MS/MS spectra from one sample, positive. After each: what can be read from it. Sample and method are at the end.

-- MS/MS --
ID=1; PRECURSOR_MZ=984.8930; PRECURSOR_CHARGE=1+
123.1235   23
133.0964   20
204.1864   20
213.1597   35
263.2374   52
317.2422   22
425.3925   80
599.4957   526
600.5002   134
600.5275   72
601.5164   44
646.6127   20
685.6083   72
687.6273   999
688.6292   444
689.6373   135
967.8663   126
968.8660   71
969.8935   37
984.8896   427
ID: The ion is C63H118NO6+. (p = 1.00). RT = 10.5 min Collision energy 20.

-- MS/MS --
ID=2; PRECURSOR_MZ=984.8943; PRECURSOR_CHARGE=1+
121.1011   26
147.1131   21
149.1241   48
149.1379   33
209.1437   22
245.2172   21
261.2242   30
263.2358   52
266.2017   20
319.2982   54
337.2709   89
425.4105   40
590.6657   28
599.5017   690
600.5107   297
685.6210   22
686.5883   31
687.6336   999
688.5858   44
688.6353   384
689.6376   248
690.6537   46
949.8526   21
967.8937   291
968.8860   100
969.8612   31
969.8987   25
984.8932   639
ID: The ion is C63H118NO6+. Likely class: Glycerolipids. (p = 1.00). RT = 10.5 min Collision energy 20.

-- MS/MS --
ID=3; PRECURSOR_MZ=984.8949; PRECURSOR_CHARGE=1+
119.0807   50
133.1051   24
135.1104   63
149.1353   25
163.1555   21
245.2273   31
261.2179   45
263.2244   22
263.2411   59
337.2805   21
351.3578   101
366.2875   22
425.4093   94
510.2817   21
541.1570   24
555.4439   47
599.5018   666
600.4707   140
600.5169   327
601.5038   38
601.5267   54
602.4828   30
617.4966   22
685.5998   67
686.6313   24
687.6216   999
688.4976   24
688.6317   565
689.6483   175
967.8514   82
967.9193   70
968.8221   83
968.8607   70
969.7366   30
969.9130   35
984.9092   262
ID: The ion is C63H118NO6+. (p = 0.99). RT = 10.5 min Collision energy 20.

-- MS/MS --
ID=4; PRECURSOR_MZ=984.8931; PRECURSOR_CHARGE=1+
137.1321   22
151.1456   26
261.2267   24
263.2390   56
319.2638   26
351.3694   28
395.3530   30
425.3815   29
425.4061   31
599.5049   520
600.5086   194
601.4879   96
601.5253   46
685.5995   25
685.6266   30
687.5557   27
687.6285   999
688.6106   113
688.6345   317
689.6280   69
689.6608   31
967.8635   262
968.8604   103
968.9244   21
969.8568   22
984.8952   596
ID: triacylglycerol; TG 60:4; C63H114O6; [M+NH4]+. RT = 10.5 min Collision energy 20.

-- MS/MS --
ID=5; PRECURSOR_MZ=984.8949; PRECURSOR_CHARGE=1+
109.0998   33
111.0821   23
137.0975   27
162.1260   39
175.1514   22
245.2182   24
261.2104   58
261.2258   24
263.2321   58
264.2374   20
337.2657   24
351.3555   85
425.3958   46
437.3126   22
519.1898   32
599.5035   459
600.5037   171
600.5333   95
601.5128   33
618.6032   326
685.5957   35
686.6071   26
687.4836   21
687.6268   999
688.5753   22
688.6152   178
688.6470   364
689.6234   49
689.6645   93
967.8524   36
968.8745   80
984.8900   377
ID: The ion is C63H118NO6+. (p = 1.00). RT = 10.5 min Collision energy 20.

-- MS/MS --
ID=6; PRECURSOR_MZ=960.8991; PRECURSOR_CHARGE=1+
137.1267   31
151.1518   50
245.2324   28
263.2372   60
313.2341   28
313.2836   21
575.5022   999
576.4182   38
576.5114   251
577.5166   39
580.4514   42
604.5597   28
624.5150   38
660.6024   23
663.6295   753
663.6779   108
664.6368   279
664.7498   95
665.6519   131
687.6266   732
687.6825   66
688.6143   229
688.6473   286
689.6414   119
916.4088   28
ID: The ion is C61H118NO6+. (p = 1.00). RT = 10.8 min Collision energy 20.

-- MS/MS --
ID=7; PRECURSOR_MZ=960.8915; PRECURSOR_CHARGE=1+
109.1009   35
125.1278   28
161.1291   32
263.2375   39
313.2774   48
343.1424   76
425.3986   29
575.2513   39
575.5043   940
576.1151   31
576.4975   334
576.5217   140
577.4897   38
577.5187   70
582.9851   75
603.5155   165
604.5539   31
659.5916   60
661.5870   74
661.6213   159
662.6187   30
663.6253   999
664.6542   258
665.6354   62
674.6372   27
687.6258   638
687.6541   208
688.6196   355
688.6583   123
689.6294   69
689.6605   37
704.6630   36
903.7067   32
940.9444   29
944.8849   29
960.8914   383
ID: The ion is C61H118NO6+. (p = 1.00). RT = 10.8 min Collision energy 20.

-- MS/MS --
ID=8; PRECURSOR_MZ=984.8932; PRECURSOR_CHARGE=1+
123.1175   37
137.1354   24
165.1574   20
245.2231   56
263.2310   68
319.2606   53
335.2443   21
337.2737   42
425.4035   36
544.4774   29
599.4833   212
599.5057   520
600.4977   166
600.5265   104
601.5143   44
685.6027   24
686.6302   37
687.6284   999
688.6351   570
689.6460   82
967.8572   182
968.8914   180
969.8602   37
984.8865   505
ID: Lipid: TG 60:4 (C63H114O6, [M+NH4]+). Only the total of carbons and double bonds is known. RT = 10.5 min Collision energy 20.

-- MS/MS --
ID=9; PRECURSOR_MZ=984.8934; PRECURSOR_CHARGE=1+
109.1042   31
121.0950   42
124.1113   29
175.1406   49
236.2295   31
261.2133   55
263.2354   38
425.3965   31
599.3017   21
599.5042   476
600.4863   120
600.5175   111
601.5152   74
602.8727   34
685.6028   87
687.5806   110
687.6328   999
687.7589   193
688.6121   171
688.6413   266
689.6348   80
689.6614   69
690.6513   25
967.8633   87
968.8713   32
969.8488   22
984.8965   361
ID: The ion is C63H118NO6+. (p = 1.00). RT = 10.5 min Collision energy 20.

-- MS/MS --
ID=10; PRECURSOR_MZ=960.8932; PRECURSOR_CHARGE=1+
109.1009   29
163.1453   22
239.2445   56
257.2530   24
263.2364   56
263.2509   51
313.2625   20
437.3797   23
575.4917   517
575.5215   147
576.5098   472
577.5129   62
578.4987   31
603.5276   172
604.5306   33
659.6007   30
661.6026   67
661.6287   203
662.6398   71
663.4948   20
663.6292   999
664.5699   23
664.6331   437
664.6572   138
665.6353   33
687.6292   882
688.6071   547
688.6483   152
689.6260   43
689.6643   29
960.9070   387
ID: The ion is C61H118NO6+. Likely class: Glycerolipids. (p = 0.99). RT = 10.8 min Collision energy 20.

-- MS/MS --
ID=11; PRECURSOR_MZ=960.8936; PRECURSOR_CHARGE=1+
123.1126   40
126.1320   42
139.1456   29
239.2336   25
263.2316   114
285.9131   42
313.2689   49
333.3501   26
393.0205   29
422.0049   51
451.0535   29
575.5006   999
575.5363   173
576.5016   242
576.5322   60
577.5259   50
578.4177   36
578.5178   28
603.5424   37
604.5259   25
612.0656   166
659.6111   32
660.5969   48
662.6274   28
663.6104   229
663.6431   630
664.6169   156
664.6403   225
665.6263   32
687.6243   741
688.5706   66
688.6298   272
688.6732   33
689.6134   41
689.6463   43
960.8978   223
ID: The ion is C61H118NO6+. (p = 1.00). RT = 10.8 min Collision energy 20.

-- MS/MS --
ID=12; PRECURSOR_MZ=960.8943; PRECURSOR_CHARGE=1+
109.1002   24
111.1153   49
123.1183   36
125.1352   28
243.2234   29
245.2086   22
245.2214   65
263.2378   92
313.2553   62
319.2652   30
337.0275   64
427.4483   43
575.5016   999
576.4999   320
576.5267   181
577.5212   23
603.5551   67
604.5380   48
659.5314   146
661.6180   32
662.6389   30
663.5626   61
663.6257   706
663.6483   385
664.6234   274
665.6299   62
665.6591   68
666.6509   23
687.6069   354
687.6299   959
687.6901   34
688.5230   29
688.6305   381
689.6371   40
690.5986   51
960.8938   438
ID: The ion is C61H118NO6+. (p = 1.00). RT = 10.8 min Collision energy 20.

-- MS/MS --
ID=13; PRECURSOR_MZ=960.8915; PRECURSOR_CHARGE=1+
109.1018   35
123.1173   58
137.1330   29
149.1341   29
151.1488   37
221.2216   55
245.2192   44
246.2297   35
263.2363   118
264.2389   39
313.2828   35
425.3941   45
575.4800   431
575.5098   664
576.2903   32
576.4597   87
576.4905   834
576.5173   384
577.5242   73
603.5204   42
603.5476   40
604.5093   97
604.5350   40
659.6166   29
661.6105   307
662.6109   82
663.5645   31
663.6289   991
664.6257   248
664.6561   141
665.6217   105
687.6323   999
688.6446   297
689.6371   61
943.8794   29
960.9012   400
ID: The ion is C61H118NO6+. Likely class: Glycerolipids. (p = 0.99). RT = 10.8 min Collision energy 20.

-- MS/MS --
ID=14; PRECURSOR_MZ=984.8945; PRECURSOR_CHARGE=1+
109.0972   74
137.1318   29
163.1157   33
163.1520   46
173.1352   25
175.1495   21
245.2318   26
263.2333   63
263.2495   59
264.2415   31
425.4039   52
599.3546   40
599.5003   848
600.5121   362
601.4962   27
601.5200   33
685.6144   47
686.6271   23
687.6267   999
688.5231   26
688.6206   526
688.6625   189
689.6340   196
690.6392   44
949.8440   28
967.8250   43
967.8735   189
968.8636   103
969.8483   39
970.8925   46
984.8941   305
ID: The ion is C63H118NO6+. (p = 1.00). RT = 10.5 min Collision energy 20.

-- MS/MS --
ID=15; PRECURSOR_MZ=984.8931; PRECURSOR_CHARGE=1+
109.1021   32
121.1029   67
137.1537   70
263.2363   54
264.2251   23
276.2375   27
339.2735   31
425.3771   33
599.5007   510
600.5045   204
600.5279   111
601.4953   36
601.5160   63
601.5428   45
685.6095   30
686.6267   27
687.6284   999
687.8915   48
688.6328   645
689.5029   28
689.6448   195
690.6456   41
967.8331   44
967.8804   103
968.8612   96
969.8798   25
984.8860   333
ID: triacylglycerol; TG 60:4; C63H114O6; [M+NH4]+. RT = 10.5 min Collision energy 20.

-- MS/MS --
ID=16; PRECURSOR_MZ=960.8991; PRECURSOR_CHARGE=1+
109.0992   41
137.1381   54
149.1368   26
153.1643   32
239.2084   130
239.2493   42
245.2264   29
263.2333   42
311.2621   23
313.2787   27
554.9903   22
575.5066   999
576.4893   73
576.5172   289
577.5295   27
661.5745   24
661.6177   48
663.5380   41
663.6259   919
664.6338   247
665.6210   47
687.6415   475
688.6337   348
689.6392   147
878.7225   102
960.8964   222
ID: The ion is C61H118NO6+. Likely class: Glycerolipids. (p = 0.99). RT = 10.8 min Collision energy 20.

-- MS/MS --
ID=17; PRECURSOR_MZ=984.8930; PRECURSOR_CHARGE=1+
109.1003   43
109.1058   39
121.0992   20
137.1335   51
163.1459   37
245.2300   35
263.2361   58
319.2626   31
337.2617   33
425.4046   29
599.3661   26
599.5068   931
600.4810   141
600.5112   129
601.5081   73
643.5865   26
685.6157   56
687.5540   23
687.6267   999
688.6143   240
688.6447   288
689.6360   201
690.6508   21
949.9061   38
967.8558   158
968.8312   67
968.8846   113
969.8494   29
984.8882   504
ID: The ion is C63H118NO6+. (p = 1.00). RT = 10.5 min Collision energy 20.

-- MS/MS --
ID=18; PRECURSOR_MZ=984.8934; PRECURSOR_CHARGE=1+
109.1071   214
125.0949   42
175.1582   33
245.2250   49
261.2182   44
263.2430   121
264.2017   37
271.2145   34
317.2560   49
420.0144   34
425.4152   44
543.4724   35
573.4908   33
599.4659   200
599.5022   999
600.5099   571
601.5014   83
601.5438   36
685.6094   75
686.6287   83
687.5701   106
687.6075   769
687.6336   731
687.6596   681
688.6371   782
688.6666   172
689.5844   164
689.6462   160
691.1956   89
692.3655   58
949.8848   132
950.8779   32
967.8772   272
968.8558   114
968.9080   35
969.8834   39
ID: Level 3: TG 60:4 | C63H114O6 | [M+NH4]+. RT = 10.5 min Collision energy 20.

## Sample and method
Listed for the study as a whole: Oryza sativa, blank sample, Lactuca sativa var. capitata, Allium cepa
Mass spectrometer: Waters Xevo G2 Q-Tof
This injection: cultivar: Nanbu komugi; organism: Triticum aestivum; tissue: Endosperm
Title: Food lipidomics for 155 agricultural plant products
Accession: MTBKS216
